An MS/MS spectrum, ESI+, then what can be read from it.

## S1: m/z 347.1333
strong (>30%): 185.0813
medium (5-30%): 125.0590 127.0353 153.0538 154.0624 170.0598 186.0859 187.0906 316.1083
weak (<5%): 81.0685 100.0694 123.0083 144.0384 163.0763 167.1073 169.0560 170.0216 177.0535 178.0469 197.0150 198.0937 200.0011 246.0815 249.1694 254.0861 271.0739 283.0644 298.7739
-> C15H23O9+; most likely C15H22O9 as [M+H]+. No structure assigned. Likely class: Organooxygen compounds. RT = 2.4 min.
Peak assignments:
- m/z 125.0590 C7H9O2+
- m/z 153.0538 C8H9O3+
- m/z 177.0535 C10H9O3+
- m/z 185.0813 C9H13O4+

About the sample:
Organism: Homo sapiens
MS platform: maXis (Bruker Daltonics maXis series)
Preparation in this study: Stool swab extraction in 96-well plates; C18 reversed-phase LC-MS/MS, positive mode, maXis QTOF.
Material: human stool
Project: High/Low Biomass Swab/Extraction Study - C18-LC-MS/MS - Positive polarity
Keywords: HighBiomass, LowBiomass
